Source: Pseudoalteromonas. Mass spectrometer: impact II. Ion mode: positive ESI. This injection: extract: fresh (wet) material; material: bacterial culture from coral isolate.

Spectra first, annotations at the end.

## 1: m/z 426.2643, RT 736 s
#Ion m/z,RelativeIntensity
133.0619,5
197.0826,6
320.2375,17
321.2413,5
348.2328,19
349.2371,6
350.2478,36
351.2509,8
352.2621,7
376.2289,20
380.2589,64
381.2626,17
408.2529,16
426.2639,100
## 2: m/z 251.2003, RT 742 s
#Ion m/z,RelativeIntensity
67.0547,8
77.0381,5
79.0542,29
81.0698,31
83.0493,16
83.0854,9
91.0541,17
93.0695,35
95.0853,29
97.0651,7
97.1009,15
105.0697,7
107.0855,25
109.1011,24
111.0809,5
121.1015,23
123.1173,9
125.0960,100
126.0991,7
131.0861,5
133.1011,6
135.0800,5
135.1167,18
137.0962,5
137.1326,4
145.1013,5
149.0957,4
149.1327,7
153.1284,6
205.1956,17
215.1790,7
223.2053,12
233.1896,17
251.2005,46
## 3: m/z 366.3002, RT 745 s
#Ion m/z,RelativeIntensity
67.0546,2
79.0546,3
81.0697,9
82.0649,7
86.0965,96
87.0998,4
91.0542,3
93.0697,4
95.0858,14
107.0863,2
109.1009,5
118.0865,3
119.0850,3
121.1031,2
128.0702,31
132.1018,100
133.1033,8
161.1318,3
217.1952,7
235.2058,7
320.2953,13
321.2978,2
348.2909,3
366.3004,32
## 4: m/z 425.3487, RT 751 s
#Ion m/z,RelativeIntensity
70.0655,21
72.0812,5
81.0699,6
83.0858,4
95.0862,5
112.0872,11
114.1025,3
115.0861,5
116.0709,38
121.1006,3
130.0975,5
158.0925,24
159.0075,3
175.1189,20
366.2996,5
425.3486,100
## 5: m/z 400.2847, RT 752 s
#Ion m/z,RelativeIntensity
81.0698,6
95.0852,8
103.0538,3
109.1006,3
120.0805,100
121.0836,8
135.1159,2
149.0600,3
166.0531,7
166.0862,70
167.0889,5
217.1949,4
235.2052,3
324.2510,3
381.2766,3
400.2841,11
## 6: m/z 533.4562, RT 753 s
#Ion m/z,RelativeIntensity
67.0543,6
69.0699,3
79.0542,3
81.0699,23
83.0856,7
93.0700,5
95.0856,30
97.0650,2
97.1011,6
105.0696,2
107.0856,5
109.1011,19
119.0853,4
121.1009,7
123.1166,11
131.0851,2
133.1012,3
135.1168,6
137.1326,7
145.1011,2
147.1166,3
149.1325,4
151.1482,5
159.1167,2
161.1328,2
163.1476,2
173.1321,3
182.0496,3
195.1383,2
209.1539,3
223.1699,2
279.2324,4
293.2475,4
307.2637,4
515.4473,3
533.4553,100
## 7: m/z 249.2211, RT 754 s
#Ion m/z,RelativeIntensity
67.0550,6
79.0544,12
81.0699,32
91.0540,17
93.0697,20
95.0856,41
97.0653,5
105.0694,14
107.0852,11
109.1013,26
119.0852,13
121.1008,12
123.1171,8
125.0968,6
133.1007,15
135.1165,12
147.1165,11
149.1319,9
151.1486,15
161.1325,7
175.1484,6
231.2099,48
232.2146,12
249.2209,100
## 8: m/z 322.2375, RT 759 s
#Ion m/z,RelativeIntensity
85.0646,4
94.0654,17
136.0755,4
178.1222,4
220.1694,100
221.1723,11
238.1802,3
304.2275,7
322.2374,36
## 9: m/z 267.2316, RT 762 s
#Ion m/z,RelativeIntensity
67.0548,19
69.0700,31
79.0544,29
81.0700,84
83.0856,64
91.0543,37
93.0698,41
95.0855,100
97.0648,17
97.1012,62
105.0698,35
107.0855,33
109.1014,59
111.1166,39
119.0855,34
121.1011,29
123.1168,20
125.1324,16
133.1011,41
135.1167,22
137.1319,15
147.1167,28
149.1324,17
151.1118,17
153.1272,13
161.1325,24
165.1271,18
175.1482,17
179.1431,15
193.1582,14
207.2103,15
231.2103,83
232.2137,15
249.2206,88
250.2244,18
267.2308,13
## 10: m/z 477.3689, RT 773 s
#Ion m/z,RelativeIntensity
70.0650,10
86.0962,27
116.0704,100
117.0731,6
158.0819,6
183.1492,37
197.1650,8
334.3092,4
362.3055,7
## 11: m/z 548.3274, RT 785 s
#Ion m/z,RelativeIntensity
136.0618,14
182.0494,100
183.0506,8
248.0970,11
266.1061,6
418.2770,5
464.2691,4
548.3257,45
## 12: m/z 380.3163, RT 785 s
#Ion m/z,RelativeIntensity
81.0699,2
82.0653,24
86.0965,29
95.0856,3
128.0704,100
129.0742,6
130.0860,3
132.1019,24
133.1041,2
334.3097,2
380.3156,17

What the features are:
1 (426.2643): The ion is C26H36NO4+.
Candidates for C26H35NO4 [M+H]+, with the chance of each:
Diprenorphine, COC12CCC3(CC1C(C)(C)O)C1Cc4ccc(O)c5c4C3(CCN1CC1CC1)C2O5 0.08
COC1OC2c3c(cnc(C(=O)CO)c31)CCC1C3=C(C(C)C)CCC3(C)CCC12C 0.08
COCC1(O)C(C(=O)O)=C2CC3CCC(C4CCCCC4)C24C1C1=C(CC34C)N=CC1 (in silico) 0.06
something else 0.78
2 (251.2003): The ion is C16H27O2+.
3 (366.3002): FA 16:2 amide of leucine, C22H39NO3, [M+H]+ (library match). Double-bond position and branching are not determined.
4 (425.3487): Likely formula C23H44N4O3 ([M+H]+, ion C23H45N4O3+).
5 (400.2847): Likely formula C25H37NO3 ([M+H]+, ion C25H38NO3+).
6 (533.4562): Best ion formula, uncertain: C34H61O4+.
7 (249.2211): The ion is C17H29O+.
8 (322.2375): The ion is C19H32NO3+.
9 (267.2316): The ion is C17H31O2+.
10 (477.3689): Best ion formula, uncertain: C28H49N2O4+.
11 (548.3274): No confident match or formula.
12 (380.3163): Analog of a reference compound (CCCCCCCCCCCCCCCCC(=O)NC(CC(C)C)C(=O)O); mass difference -4.0313, -H4. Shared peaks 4, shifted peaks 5. Formula C23H41NO3, [M+H]+. The link is tentative.
